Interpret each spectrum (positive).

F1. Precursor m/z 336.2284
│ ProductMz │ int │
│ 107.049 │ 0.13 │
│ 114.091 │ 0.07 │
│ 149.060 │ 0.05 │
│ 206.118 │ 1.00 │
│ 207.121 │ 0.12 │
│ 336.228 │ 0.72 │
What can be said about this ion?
Main product ions: 206.118 C12H16NO2+, 107.049 C7H7O+. Likely formula C18H29N3O3 ([M+H]+, ion C18H30N3O3+). Class: Phenols. Eluted at 1.6 min.
Structure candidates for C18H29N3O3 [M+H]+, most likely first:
CC(=O)NCCCCNCCCNC(=O)CCc1ccc(O)cc1 (in silico): 22%
something else: 78%

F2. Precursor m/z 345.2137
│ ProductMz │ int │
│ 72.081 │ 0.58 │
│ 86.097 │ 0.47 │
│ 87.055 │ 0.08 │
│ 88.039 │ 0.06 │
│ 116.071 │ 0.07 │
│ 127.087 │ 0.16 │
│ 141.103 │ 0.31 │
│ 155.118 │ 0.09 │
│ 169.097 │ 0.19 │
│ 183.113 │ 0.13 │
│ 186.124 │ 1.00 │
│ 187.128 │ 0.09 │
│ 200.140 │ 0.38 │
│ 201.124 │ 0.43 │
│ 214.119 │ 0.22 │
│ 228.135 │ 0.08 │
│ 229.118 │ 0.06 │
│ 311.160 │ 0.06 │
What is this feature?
Fragment formulas: 201.124 C9H17N2O3+, 186.124 C8H16N3O2+, 86.097 C5H12N+, 72.081 C4H10N+. Likely formula C15H28N4O5 ([M+H]+, ion C15H29N4O5+). Eluted at 2.1 min.

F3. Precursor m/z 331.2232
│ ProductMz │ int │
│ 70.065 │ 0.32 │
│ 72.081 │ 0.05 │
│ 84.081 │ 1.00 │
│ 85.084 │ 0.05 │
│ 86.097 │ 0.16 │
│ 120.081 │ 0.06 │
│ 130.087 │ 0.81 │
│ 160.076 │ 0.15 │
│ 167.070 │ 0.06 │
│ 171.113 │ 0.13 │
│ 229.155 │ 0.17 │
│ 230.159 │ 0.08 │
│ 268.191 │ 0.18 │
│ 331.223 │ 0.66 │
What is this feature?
Likely formula C16H30N2O5 ([M+H]+, ion C16H31N2O5+). Class: Carboxylic acids and derivatives. Eluted at 1.6 min.
Structure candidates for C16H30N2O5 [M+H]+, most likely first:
NC(CCCCNC(=O)CCCCCCCCC(=O)O)C(=O)O (in silico): 12%
NCCCCC(NC(=O)CCCCCCCCC(=O)O)C(=O)O (in silico): 7%
something else: 81%

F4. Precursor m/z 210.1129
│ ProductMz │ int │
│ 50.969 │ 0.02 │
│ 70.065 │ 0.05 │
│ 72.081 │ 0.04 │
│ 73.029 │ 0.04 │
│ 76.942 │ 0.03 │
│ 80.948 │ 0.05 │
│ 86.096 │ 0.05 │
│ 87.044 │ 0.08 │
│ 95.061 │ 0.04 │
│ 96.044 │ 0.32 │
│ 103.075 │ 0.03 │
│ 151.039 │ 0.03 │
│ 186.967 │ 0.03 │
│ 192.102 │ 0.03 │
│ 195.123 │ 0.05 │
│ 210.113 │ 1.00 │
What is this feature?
Peaks explained: 96.044 C5H6NO+, 87.044 C4H7O2+, 86.096 C5H12N+, 73.029 C3H5O2+, 72.081 C4H10N+, 70.065 C4H8N+. Ion formula C11H16NO3+; adduct and structure open. Eluted at 1.7 min.

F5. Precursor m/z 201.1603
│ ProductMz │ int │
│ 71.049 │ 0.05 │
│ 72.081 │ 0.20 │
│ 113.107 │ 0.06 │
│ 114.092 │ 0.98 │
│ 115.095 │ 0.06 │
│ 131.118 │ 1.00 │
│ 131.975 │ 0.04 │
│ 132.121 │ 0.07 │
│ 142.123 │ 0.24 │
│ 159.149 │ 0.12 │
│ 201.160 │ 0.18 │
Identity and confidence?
Likely formula C10H20N2O2 ([M+H]+, ion C10H21N2O2+). Eluted at 1.5 min.

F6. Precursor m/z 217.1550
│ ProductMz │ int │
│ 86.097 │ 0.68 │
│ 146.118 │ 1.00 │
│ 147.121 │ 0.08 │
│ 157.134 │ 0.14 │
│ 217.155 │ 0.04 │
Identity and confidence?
Fragment formulas: 157.134 C8H17N2O+, 146.118 C7H16NO2+, 86.097 C5H12N+. Likely formula C10H20N2O3 ([M+H]+, ion C10H21N2O3+). Class: Carboxylic acids and derivatives. Eluted at 2.1 min.

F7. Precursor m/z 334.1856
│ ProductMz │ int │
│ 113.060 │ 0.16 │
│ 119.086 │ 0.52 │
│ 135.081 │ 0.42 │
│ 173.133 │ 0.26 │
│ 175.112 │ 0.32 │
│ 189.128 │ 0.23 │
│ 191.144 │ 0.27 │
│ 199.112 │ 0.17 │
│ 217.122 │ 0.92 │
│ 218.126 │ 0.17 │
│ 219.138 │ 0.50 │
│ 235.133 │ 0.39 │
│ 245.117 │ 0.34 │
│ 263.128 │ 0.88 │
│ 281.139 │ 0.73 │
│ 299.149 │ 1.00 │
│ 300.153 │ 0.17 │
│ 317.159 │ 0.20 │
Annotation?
Fragment formulas: 299.149 C15H23O6+, 281.139 C15H21O5+, 263.128 C15H19O4+, 217.122 C14H17O2+. Likely formula C15H24O7 ([M+NH4]+, ion C15H28NO7+). Eluted at 1.7 min.

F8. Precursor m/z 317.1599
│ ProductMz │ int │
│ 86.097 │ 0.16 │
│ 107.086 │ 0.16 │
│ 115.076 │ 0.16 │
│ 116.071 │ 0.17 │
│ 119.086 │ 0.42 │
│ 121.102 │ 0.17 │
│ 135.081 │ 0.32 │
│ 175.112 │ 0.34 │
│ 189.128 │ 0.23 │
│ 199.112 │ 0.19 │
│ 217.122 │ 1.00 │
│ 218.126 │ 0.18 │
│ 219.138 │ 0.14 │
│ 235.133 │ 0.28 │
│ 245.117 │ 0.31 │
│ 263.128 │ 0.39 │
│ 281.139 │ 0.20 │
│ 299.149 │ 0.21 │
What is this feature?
Assigned ions: 263.128 C15H19O4+, 217.122 C14H17O2+, 119.086 C9H11+. The ion is best explained as C15H25O7+. Co-elutes with F7, which gives this ion as a fragment: possibly formed in the source. Eluted at 1.8 min.

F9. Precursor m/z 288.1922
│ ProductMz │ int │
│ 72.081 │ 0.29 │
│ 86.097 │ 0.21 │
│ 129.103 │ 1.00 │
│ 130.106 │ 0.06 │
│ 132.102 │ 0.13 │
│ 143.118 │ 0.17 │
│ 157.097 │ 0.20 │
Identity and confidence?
Fragment formulas: 157.097 C7H13N2O2+, 129.103 C6H13N2O+, 86.097 C5H12N+, 72.081 C4H10N+. Likely formula C13H25N3O4 ([M+H]+, ion C13H26N3O4+). Class: Carboxylic acids and derivatives. Eluted at 2.1 min.
Structure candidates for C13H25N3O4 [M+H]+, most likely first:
Gly-Val-Leu, CC(C)CC(NC(=O)C(NC(=O)CN)C(C)C)C(=O)O: 32%
Gly-Val-Ile, CCC(C)C(NC(=O)C(NC(=O)CN)C(C)C)C(=O)O: 7%
something else: 61%

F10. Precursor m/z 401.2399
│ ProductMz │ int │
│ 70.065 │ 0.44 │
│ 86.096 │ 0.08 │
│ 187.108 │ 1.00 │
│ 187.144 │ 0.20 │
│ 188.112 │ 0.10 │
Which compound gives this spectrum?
Fragments: 187.144 C9H19N2O2+, 187.108 C8H15N2O3+, 70.065 C4H8N+. Likely formula C18H32N4O6 ([M+H]+, ion C18H33N4O6+). Eluted at 1.4 min.
Structure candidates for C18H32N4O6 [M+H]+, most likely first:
CCC(C)C(NC(=O)C(N)C(C)O)C(=O)N1CCCC1C(=O)NC(C)C(=O)O (in silico): 8%
CC(C)CC(NC(=O)C(N)C(C)O)C(=O)N1CCCC1C(=O)NC(C)C(=O)O (in silico): 6%
something else: 86%

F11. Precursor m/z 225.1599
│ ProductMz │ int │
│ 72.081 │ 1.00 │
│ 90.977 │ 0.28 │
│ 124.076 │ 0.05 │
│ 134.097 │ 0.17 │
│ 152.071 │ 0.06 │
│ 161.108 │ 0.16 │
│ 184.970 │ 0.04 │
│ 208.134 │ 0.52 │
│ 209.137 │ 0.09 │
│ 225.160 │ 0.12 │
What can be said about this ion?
Peaks explained: 208.134 C12H18NO2+, 72.081 C4H10N+. Ion formula C12H21N2O2+; adduct and structure open. Eluted at 1.5 min.

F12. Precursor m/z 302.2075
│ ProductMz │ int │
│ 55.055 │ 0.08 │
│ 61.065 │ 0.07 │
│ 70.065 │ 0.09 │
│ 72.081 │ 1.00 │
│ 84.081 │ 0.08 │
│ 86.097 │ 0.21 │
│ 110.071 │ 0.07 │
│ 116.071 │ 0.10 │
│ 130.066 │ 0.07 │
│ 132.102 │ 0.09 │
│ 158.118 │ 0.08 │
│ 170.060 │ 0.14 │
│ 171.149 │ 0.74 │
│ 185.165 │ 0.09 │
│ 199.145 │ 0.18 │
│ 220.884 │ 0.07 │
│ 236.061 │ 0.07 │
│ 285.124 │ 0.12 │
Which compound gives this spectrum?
Fragments: 171.149 C9H19N2O+, 86.097 C5H12N+, 72.081 C4H10N+. Likely formula C14H27N3O4 ([M+H]+, ion C14H28N3O4+). Eluted at 1.5 min.

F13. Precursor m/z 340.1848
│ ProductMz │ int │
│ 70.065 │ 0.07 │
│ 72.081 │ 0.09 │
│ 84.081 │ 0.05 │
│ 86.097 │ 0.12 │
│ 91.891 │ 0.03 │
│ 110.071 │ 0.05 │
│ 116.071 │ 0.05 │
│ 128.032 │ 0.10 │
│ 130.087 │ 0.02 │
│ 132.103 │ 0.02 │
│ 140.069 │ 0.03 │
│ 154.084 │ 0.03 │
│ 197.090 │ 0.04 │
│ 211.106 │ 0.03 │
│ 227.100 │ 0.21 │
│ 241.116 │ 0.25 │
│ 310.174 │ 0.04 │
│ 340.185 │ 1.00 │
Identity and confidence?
Peaks explained: 241.116 C9H18N2NaO4+, 227.100 C8H16N2NaO4+. Likely formula C14H27N3O5 ([M+Na]+, ion C14H27N3NaO5+). Eluted at 2.1 min.

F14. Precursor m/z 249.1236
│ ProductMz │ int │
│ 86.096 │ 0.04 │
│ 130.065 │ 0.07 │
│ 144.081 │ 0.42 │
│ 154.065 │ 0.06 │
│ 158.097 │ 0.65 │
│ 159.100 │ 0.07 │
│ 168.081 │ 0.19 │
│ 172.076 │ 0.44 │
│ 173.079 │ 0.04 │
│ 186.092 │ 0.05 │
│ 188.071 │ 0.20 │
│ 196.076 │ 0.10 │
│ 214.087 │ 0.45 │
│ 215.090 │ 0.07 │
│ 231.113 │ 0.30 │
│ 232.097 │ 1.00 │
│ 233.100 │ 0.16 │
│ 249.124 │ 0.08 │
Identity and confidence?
Ion formula C13H17N2O3+; adduct and structure open. Eluted at 1.4 min.
Structure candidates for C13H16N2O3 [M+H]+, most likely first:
2-amino-3-[2-(2-hydroxyethyl)-1H-indol-3-yl]propanoic acid, NC(Cc1c(CCO)[nH]c2ccccc12)C(=O)O: 20%
something else: 80%

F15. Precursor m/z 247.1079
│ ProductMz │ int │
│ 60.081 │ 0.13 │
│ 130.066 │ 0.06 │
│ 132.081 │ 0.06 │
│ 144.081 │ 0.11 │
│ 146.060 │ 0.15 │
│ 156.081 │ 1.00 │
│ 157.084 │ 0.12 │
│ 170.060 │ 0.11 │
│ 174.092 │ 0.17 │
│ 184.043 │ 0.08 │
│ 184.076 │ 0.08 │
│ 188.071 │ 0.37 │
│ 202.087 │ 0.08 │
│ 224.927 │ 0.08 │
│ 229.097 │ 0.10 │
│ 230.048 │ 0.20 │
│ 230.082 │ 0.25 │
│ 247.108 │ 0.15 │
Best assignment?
Likely formula C13H14N2O3 ([M+H]+, ion C13H15N2O3+). Eluted at 1.8 min.
Structure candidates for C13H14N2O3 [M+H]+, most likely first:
O=C(O)C1Cc2c([nH]c3ccccc23)C(CO)N1: 43%
2-amino-5-(1H-indol-3-yl)-4-oxopentanoic acid, NC(CC(=O)Cc1c[nH]c2ccccc12)C(=O)O: 4%
something else: 53%

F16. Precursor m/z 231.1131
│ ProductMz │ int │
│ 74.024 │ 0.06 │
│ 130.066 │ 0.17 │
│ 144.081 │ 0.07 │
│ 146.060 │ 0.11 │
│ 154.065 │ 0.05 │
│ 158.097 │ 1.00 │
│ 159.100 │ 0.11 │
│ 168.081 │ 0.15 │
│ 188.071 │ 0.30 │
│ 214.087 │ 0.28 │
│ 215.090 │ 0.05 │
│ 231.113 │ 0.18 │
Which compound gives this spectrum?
The precursor loses H3N (ammonia) to 214.087. Diagnostic: 130.066 indolylmethyl (quinolinium). Putatively Tetrahydroharman-3-carboxylic acid (C13H14N2O2, [M+H]+): CC1NC(C(=O)O)Cc2c1[nH]c1ccccc21. Eluted at 2.2 min.

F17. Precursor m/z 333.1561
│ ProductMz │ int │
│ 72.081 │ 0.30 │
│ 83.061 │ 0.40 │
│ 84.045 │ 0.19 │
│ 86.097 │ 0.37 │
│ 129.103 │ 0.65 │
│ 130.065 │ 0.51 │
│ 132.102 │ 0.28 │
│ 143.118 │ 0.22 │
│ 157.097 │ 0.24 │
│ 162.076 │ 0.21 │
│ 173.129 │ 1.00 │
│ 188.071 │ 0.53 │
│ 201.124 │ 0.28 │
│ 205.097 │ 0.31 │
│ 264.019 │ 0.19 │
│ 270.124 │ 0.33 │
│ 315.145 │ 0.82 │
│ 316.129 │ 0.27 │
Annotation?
Peaks explained: 315.145 C16H19N4O3+, 173.129 C8H17N2O2+. Likely formula C16H20N4O4 ([M+H]+, ion C16H21N4O4+). Class: Carboxylic acids and derivatives. Eluted at 2.0 min.
Structure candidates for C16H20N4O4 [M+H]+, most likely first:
Glutaminyl-tryptophan, NC(=O)CCC(N)C(=O)NC(Cc1c[nH]c2ccccc12)C(=O)O: 48%
NC(=O)C(N)CCC(=O)NC(Cc1c[nH]c2ccccc12)C(=O)O: 8%
something else: 44%

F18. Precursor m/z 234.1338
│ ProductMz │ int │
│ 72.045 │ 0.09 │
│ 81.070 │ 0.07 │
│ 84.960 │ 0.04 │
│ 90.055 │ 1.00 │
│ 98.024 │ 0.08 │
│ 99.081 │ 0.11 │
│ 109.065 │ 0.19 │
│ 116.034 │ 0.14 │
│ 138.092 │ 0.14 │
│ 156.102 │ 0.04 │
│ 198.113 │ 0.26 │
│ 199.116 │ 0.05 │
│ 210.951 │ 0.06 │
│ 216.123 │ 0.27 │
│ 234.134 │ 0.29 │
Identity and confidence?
Fragments: 216.123 C10H18NO4+, 198.113 C10H16NO3+, 90.055 C3H8NO2+. Likely formula C10H19NO5 ([M+H]+, ion C10H20NO5+). Eluted at 1.4 min.
Structure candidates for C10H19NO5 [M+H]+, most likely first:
CC(O)C(C)(C)C(O)C(=O)NCCC(=O)O: 20%
CCC(C)(CO)C(O)C(=O)NCCC(=O)O (in silico): 10%
CC(C)(CCO)C(O)C(=O)NCCC(=O)O: 3%
something else: 67%

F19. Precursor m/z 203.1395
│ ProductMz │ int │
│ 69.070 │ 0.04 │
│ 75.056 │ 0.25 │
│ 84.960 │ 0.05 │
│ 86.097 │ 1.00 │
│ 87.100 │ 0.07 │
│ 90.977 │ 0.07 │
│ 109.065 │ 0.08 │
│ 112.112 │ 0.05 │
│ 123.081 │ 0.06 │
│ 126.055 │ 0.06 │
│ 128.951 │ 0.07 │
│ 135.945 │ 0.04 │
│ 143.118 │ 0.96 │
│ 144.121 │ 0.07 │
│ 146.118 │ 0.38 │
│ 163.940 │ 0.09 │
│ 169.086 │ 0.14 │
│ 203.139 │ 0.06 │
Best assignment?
Peaks explained: 143.118 C7H15N2O+, 86.097 C5H12N+. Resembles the [M+H]+ spectrum of Gly-Leu (CC(C)CC(NC(=O)CN)C(=O)O, m/z 189.1234); the precursor differs by +CH2. Ion C9H19N2O3+, neutral C9H18N2O3. The link is tentative. Eluted at 1.9 min.

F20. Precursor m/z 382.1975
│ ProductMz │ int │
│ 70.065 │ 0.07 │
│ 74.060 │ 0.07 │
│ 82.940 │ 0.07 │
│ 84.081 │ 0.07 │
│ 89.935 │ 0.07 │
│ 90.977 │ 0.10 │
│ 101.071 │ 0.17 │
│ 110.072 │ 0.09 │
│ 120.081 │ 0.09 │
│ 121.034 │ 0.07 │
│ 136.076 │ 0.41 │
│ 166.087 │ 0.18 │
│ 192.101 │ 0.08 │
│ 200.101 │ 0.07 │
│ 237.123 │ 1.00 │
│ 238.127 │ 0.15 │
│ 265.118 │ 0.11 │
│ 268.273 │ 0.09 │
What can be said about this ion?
Fragments: 237.123 C12H17N2O3+, 136.076 C8H10NO+. Likely formula C18H27N3O6 ([M+H]+, ion C18H28N3O6+). Eluted at 1.6 min.
Structure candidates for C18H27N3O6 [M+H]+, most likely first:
Thr-Tyr-Val, CC(C)C(NC(=O)C(Cc1ccc(O)cc1)NC(=O)C(N)C(C)O)C(=O)O: 45%
something else: 55%

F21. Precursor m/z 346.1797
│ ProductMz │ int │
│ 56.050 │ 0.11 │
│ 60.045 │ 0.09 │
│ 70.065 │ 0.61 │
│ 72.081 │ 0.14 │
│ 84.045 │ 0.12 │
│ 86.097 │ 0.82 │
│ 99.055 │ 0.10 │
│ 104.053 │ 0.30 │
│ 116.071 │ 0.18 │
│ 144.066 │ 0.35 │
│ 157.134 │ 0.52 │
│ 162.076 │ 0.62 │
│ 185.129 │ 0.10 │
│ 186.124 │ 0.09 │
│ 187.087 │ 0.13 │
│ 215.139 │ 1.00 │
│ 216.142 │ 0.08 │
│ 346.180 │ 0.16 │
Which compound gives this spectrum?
Assigned ions: 215.139 C10H19N2O3+, 162.076 C6H12NO4+, 157.134 C8H17N2O+, 144.066 C6H10NO3+, 86.097 C5H12N+, 70.065 C4H8N+. Likely formula C15H27N3O4S ([M+H]+, ion C15H28N3O4S+). Eluted at 2.0 min.
Structure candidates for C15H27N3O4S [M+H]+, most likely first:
Met-Pro-Val, CSCCC(N)C(=O)N1CCCC1C(=O)NC(C(=O)O)C(C)C: 32%
something else: 68%

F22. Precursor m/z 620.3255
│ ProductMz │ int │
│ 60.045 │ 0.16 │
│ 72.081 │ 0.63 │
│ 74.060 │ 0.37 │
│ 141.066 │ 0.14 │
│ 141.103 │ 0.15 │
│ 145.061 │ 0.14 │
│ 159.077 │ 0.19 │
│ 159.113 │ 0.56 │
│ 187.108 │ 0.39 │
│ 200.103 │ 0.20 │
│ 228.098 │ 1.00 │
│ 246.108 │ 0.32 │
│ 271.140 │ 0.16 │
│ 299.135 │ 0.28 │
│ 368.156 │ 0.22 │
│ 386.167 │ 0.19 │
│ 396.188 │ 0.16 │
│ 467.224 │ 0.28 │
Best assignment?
Main product ions: 246.108 C9H16N3O5+, 228.098 C9H14N3O4+, 187.108 C8H15N2O3+, 159.113 C7H15N2O2+, 74.060 C3H8NO+, 72.081 C4H10N+. Likely formula C25H45N7O11 ([M+H]+, ion C25H46N7O11+). Eluted at 2.0 min.

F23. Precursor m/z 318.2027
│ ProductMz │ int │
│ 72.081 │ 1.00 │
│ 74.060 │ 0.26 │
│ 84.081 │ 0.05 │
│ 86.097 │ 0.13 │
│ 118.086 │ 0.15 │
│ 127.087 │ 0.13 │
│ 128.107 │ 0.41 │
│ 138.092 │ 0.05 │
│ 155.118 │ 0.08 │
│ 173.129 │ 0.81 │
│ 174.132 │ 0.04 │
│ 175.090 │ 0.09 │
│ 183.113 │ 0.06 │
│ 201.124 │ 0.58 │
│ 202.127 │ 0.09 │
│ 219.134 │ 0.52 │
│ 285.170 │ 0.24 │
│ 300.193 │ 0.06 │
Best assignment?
Assigned ions: 219.134 C9H19N2O4+, 201.124 C9H17N2O3+, 173.129 C8H17N2O2+, 72.081 C4H10N+. Likely formula C14H27N3O5 ([M+H]+, ion C14H28N3O5+). Eluted at 1.4 min.
Structure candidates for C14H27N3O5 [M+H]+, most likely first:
Val-Thr-Val, CC(C)C(N)C(=O)NC(C(=O)NC(C(=O)O)C(C)C)C(C)O: 49%
something else: 51%

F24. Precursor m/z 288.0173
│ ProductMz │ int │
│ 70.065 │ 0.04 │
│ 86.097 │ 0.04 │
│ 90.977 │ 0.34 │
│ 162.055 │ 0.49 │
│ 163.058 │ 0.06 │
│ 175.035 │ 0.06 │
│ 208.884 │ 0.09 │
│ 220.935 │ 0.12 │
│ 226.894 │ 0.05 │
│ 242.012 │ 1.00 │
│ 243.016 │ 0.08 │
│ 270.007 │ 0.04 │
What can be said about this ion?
Fragments: 270.007 C10H8NO6S+, 242.012 C9H8NO5S+, 162.055 C9H8NO2+. Likely formula C10H9NO7S ([M+H]+, ion C10H10NO7S+). Eluted at 1.5 min.
Structure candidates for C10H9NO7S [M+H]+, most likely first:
O=C(O)CC1C(=O)Nc2ccc(OS(=O)(=O)O)cc21 (in silico): 11%
something else: 89%

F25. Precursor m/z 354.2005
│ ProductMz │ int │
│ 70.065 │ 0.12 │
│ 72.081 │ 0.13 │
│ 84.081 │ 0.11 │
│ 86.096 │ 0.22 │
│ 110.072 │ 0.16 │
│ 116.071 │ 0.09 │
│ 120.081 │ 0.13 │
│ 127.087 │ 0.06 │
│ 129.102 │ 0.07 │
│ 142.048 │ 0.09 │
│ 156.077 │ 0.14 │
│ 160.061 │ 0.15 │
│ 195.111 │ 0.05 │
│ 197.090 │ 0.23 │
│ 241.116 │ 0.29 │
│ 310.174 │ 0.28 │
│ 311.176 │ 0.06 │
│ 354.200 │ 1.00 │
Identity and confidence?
Peaks explained: 310.174 C13H25N3NaO4+, 241.116 C9H18N2NaO4+, 197.090 C7H14N2NaO3+, 86.096 C5H12N+. Likely formula C15H29N3O5 ([M+Na]+, ion C15H29N3NaO5+). Eluted at 2.1 min.

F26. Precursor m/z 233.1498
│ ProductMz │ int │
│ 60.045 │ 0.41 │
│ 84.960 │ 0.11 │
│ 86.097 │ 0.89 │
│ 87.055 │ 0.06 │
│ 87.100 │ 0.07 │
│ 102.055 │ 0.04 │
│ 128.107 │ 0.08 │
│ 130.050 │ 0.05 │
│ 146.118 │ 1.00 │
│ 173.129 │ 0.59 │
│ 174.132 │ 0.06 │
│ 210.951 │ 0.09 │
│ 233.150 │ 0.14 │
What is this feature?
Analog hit: Ser-Ile | CCC(C)C(NC(=O)C(N)CO)C(=O)O | [M+H]+ | delta +14.0157 | +CH2. Ion C10H21N2O4+, neutral C10H20N2O4. Suggests one more CH2 (methylated form or homolog). The scaffold is a hypothesis. Eluted at 1.8 min.

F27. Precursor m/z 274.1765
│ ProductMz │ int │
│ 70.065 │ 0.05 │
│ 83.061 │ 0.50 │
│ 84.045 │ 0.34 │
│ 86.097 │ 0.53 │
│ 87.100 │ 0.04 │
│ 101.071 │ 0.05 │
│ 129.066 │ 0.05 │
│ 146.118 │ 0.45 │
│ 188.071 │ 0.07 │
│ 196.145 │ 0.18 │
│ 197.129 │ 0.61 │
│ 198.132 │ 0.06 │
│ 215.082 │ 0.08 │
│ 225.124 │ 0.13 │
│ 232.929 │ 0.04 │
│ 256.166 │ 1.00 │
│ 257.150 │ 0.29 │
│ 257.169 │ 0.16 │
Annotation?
Assigned ions: 256.166 C12H22N3O3+, 197.129 C10H17N2O2+, 86.097 C5H12N+. Likely formula C12H23N3O4 ([M+H]+, ion C12H24N3O4+). Class: Carboxylic acids and derivatives. Eluted at 2.1 min.
Structure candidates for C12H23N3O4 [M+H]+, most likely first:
COC(=O)C(CC(C)C)NC(=O)C(N)CCC(N)=O (in silico): 18%
something else: 82%

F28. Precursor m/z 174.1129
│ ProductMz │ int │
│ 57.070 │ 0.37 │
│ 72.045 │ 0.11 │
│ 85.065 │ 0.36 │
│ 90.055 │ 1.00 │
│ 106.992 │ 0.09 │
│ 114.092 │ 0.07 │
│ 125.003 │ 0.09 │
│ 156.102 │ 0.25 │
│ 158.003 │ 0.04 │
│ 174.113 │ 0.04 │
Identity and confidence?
Peaks explained: 90.055 C3H8NO2+, 57.070 C4H9+. Likely formula C8H15NO3 ([M+H]+, ion C8H16NO3+). Class: Carboxylic acids and derivatives. Eluted at 1.5 min.
Structure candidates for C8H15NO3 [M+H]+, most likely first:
isovalerylalanine, CC(C)CC(=O)NC(C)C(=O)O: 12%
2-(pentanoylamino)propanoic acid, CCCCC(=O)NC(C)C(=O)O (in silico): 3%
something else: 85%

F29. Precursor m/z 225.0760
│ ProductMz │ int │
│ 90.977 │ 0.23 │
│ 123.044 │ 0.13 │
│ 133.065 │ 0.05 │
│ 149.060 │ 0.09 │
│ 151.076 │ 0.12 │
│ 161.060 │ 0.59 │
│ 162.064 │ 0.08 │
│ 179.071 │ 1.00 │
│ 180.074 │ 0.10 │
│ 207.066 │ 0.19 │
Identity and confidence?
Main product ions: 179.071 C10H11O3+, 161.060 C10H9O2+. Likely formula C11H12O5 ([M+H]+, ion C11H13O5+). Eluted at 1.8 min.

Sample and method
Source: Homo sapiens
Acquired on: Q Exactive
Preparation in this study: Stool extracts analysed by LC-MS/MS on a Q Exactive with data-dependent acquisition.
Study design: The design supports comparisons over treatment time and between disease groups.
Clinical group: inflammatory bowel disease
Time: week 2
Material: feces
Title: Untargeted Metabolomics Samples UCSD
Tags: untargeted metabolomics, LCMS
